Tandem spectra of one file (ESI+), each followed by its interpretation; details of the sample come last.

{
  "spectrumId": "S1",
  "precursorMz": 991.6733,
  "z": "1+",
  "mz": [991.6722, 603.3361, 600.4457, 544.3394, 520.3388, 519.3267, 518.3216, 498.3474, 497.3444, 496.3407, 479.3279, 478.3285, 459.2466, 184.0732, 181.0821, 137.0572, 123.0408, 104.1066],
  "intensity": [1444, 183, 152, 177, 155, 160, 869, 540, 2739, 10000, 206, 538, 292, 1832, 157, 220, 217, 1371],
  "assignment": ["C48H101N2O14P2+ precursor", "", "", "", "", "", "C26H49NO7P+", "", "", "C31H46NO4+", "", "", "", "C5H15NO4P+", "", "", "", "C5H14NO+"]
}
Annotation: Ion formula C48H101N2O14P2+; adduct and structure open. Likely class: Glycerophospholipids. (p = 0.98). RT = 7.1 min

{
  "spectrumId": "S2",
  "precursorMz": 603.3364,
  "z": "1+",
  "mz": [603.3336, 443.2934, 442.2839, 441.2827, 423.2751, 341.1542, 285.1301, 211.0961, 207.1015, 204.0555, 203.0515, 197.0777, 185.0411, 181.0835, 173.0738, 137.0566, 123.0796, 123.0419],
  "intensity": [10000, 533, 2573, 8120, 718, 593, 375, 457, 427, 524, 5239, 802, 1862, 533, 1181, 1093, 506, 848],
  "assignment": ["C28H52NaO12+ precursor", "", "", "C24H41O7+ loss of C4H11NaO5", "", "", "C12H22NaO6+", "C11H15O4+", "C12H15O3+", "", "C6H12NaO6+", "C8H14NaO4+", "C6H10NaO5+", "C8H14NaO3+", "", "C6H10NaO2+", "C8H11O+", ""]
}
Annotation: C28H52NaO12+; most likely C28H52O12 as [M+Na]+. No structure assigned. (p = 0.91). RT = 7.1 min

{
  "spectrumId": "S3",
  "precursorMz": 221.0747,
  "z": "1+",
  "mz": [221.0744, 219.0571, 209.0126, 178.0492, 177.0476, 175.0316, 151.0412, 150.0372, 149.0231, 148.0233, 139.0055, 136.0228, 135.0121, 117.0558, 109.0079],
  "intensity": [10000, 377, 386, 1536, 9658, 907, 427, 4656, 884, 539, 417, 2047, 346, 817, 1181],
  "assignment": ["C11H13N2OS+ precursor", "", "", "", "C9H9N2S+ loss of C2H4O", "C9H7N2S+ loss of C2H6O", "", "C8H8NS+ loss of C3H5NO", "", "", "", "", "", "", ""]
}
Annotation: C11H12N2OS, seen as [M+H]+. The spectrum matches 2-(4-Morpholinyl)benzothiazole, c1ccc2sc(N3CCOCC3)nc2c1 (MSI level 2). Compound class: Benzothiazoles. RT = 5.8 min

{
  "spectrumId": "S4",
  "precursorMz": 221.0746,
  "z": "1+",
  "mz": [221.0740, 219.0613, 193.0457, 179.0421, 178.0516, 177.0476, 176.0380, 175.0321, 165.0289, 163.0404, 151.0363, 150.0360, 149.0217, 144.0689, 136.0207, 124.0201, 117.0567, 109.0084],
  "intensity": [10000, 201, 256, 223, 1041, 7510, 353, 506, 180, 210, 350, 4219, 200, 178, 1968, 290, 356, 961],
  "assignment": ["C11H13N2OS+ precursor", "", "", "", "", "C9H9N2S+ loss of C2H4O", "", "C9H7N2S+ loss of C2H6O", "", "", "", "C8H8NS+ loss of C3H5NO", "", "", "C7H6NS+ loss of C4H7NO", "C6H6NS+ loss of C5H7NO", "", ""]
}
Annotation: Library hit: 2-(4-Morpholinyl)benzothiazole; C11H12N2OS; [M+H]+; c1ccc2sc(N3CCOCC3)nc2c1. Belongs to Organoheterocyclic compounds > Benzothiazoles. RT = 4.6 min

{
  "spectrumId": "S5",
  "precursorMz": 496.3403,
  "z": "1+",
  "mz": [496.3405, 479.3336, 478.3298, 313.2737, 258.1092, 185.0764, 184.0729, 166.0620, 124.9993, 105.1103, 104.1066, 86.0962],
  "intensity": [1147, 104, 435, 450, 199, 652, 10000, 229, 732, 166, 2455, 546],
  "assignment": ["C24H51NO7P+ precursor", "", "", "", "", "", "C5H15NO4P+", "", "C2H6O4P+", "", "C5H14NO+", "C5H12N+"]
}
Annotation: Fragments are those of a lysophosphatidylcholine. Mass fits LPC 16:0, C24H50NO7P, as [M+H]+. RT = 7.0 min

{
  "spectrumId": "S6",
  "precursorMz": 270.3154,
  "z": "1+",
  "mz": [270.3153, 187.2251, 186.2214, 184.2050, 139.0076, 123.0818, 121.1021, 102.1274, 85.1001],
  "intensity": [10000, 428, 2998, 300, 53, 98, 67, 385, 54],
  "assignment": ["C18H40N+ precursor", "", "C12H28N+ loss of C6H12", "C12H26N+ loss of C6H14", "", "", "", "C6H16N+ loss of C12H24", ""]
}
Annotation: Ion formula C18H40N+; adduct and structure open. Likely class: Organonitrogen compounds. (p = 1.00). RT = 6.7 min

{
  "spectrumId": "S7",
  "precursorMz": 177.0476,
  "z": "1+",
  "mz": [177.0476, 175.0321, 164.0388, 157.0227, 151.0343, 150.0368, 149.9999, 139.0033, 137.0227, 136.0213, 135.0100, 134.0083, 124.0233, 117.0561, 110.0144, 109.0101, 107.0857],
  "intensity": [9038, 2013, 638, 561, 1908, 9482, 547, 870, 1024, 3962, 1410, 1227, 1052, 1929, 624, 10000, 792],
  "assignment": ["C9H9N2S+ precursor", "", "", "", "", "C8H8NS+ loss of HCN", "", "", "", "C7H6NS+ loss of C2H3N", "", "", "", "C8H7N+•", "", "C6H5S+ loss of C3H4N2", ""]
}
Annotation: Ion formula C9H9N2S+; adduct and structure open. Likely class: Benzothiazoles. Possibly formed in the source. (p = 0.93). RT = 4.7 min

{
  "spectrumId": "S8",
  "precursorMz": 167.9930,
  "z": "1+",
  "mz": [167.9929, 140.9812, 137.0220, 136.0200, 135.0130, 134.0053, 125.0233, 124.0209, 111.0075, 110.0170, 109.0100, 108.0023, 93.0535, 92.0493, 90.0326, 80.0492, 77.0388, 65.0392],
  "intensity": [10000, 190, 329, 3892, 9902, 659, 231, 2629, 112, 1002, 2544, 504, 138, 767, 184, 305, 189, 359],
  "assignment": ["C7H6NS2+ precursor", "C6H5S2+ loss of HCN", "", "C7H6NS+ loss of S", "C7H5NS+•", "C7H4NS+ loss of H2S", "", "C6H6NS+ loss of CS", "", "", "C6H5S+ loss of CHNS", "", "", "C6H6N+ loss of CS2", "C6H4N+ loss of CH2S2", "", "C6H5+ phenyl", "C5H5+ loss of C2HNS2"]
}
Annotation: 2-Mercaptobenzothiazole, C7H5NS2, [M+H]+, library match (level 2). SMILES S=c1[nH]c2ccccc2s1. Class: Benzothiazoles. RT = 4.4 min

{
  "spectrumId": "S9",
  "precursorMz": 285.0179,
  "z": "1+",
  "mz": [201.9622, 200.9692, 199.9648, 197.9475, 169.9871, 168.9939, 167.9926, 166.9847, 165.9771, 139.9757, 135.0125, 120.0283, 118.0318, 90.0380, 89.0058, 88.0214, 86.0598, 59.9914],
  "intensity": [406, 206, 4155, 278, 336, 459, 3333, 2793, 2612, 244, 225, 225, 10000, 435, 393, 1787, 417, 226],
  "assignment": ["", "", "C7H6NS3+ loss of C4H7NO", "", "", "", "C7H6NS2+ loss of C4H7NOS", "C7H5NS2+•", "C7H4NS2+ loss of C4H9NOS", "", "", "", "C4H8NOS+ loss of C7H5NS2", "", "C3H5OS+ loss of C8H8N2S2", "C3H6NS+ loss of C8H7NOS2", "C4H8NO+ loss of C7H5NS3", ""]
}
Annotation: Putatively 2-(Morpholinodithio)benzothiazole (C11H12N2OS3, [M+H]+): c1ccc2sc(SSN3CCOCC3)nc2c1. RT = 6.6 min

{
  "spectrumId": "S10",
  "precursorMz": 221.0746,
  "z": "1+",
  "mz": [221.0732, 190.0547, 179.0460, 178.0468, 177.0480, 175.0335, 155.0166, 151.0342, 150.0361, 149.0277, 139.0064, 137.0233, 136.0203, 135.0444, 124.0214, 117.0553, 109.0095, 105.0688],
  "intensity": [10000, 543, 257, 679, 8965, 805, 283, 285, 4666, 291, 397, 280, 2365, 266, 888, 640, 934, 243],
  "assignment": ["C11H13N2OS+ precursor", "", "", "", "C9H9N2S+ loss of C2H4O", "", "", "", "C8H8NS+ loss of C3H5NO", "", "", "", "C7H6NS+ loss of C4H7NO", "", "C6H6NS+ loss of C5H7NO", "", "", ""]
}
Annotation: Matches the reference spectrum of 2-(4-Morpholinyl)benzothiazole. Formula C11H12N2OS, ion [M+H]+, structure c1ccc2sc(N3CCOCC3)nc2c1. (Benzothiazoles). RT = 5.2 min

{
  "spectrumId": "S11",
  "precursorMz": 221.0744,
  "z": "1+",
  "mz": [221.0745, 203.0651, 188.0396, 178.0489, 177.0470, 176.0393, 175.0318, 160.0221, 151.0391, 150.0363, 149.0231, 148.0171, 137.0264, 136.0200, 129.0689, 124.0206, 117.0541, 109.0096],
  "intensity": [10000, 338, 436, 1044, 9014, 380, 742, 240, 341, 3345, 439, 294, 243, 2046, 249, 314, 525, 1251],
  "assignment": ["C11H13N2OS+ precursor", "", "", "", "C9H9N2S+ loss of C2H4O", "", "C9H7N2S+ loss of C2H6O", "", "", "C8H8NS+ loss of C3H5NO", "", "", "", "C7H6NS+ loss of C4H7NO", "", "C6H6NS+ loss of C5H7NO", "", ""]
}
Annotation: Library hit: 2-(4-Morpholinyl)benzothiazole; C11H12N2OS; [M+H]+; c1ccc2sc(N3CCOCC3)nc2c1. Compound class: Organoheterocyclic compounds / Benzothiazoles. RT = 5.3 min

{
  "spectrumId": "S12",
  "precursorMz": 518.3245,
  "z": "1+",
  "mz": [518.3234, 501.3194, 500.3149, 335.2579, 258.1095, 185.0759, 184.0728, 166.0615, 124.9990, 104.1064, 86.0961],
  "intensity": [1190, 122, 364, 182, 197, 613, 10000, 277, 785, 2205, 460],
  "assignment": ["C26H49NO7P+ precursor", "", "", "", "", "", "C5H15NO4P+", "", "C2H6O4P+", "C5H14NO+", "C5H12N+"]
}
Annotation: Level 3: LPC 18:3 | C26H48NO7P | [M+H]+. RT = 6.5 min

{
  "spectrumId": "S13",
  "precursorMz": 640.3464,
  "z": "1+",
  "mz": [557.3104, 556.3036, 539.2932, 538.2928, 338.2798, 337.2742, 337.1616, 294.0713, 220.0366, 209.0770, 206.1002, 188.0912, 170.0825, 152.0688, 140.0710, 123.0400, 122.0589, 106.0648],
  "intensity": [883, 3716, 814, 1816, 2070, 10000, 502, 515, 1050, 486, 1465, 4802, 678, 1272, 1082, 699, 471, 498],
  "assignment": ["", "", "", "", "", "C24H35N+•", "", "", "C7H11NO5P+", "", "", "C8H14NO4+", "", "", "", "", "C7H8NO+", "C7H8N+"]
}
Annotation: C29H55NO12P+; most likely C29H54NO12P as [M+H]+. No structure assigned. Likely class: Glycerophospholipids. (p = 0.96). RT = 6.6 min.
Chance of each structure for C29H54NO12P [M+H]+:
CCCCCC=CCC=CCCCCCCCC(=O)OCC(O)COP(=O)(O)OCCNCC1(O)OCC(O)C(O)C1O (0.44)
CCCCCC=CCC=CCCCCCCCC(=O)OC(CO)COP(=O)(O)OCCNCC1(O)OCC(O)C(O)C1O (0.27)
Hexosyl LPE 18:2, CCCCCC=CCC=CCCCCCCCC(=O)OC(CO)COP(=O)(O)OCCNC1OC(CO)C(O)C(O)C1O (0.06)
something else (0.23)

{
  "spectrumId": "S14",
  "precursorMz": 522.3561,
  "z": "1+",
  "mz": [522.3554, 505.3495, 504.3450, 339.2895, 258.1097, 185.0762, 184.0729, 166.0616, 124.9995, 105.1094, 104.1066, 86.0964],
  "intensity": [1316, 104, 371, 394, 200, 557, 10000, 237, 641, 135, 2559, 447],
  "assignment": ["C26H53NO7P+ precursor", "", "", "", "", "", "C5H15NO4P+", "", "C2H6O4P+", "", "C5H14NO+", "C5H12N+"]
}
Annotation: lysophosphatidylcholine; LPC 18:1; C26H52NO7P; [M+H]+. RT = 7.2 min

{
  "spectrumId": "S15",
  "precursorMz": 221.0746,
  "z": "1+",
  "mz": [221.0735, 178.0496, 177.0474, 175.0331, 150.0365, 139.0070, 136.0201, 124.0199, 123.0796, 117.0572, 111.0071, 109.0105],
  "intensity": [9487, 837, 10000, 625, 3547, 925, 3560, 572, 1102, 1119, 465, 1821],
  "assignment": ["C11H13N2OS+ precursor", "", "C9H9N2S+ loss of C2H4O", "", "C8H8NS+ loss of C3H5NO", "", "C7H6NS+ loss of C4H7NO", "", "", "C8H7N+•", "", "C6H5S+ loss of C5H8N2O"]
}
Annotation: Level 2: 2-(4-Morpholinyl)benzothiazole | C11H12N2OS | [M+H]+ | c12ccccc1sc(N1CCOCC1)n2. Class: Organoheterocyclic compounds / Benzothiazoles. RT = 6.3 min

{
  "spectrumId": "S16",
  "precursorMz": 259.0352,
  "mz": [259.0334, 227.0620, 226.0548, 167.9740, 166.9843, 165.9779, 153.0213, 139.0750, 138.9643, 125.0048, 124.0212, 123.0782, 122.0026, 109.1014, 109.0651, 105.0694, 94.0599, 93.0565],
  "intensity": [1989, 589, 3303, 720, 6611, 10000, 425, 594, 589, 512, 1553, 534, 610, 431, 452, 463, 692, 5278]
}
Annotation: Unassigned. RT = 6.0 min

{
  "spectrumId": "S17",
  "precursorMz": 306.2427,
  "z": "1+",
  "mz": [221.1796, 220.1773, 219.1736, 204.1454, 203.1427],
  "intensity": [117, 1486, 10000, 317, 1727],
  "assignment": ["", "", "C15H23O+ loss of C4H9NO", "", "C14H19O+ loss of C5H13NO"]
}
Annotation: Ion formula C19H32NO2+; adduct and structure open. Likely class: Benzene and substituted derivatives. (p = 1.00). RT = 5.1 min

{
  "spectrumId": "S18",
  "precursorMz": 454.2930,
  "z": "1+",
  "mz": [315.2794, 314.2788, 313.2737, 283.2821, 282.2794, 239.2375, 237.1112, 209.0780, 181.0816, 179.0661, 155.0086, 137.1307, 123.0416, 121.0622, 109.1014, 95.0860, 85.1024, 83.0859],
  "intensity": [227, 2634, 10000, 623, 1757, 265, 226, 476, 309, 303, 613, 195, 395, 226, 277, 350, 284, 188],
  "assignment": ["", "", "C19H37O3+ loss of C2H8NO4P", "", "", "", "", "", "", "", "", "", "", "", "", "", "", ""]
}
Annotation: LPE 16:0, C21H44NO7P, [M+H]+; lysophosphatidylethanolamine by its class-specific fragments. RT = 7.0 min

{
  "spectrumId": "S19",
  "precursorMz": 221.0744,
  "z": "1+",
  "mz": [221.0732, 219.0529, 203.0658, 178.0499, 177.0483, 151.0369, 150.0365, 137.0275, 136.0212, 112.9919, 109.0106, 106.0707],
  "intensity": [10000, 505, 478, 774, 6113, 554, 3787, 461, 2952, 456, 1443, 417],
  "assignment": ["C11H13N2OS+ precursor", "", "", "", "C9H9N2S+ loss of C2H4O", "", "C8H8NS+ loss of C3H5NO", "", "C7H6NS+ loss of C4H7NO", "", "C6H5S+ loss of C5H8N2O", ""]
}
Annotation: C11H12N2OS, seen as [M+H]+. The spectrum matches 2-(4-Morpholinyl)benzothiazole, O1CCN(c2nc3ccccc3s2)CC1 (MSI level 2). Class: Organoheterocyclic compounds / Benzothiazoles. RT = 6.5 min

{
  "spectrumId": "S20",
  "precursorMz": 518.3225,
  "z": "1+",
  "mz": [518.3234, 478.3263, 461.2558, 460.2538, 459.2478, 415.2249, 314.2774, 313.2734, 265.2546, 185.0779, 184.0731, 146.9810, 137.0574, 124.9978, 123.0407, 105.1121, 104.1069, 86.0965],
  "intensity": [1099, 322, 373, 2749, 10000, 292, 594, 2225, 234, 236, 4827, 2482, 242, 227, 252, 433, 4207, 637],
  "assignment": ["C24H50NNaO7P+ precursor", "", "", "", "C21H41NaO7P+ loss of C3H9N", "", "", "C19H37O3+", "", "", "", "C2H5NaO4P+", "", "", "", "", "C5H14NO+", "C5H12N+"]
}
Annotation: Level 3: C24H50NO7P | [M+Na]+ | LPC 16:0 or isomer. The spectrum gives chain length, not branching or attachment site. Compound class: lysophosphatidylcholine. RT = 7.1 min

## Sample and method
Source given for the study: food metagenome
Mass spectrometer: maXis
Preparation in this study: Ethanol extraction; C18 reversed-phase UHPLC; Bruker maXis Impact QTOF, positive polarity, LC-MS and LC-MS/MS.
This injection: setting: Amazon food; extract: ethanol; material: food; method: C18 RP-UHPLC, maXis Impact, positive mode; food: Traditional cake
Study: UrbanizationGradient Foods
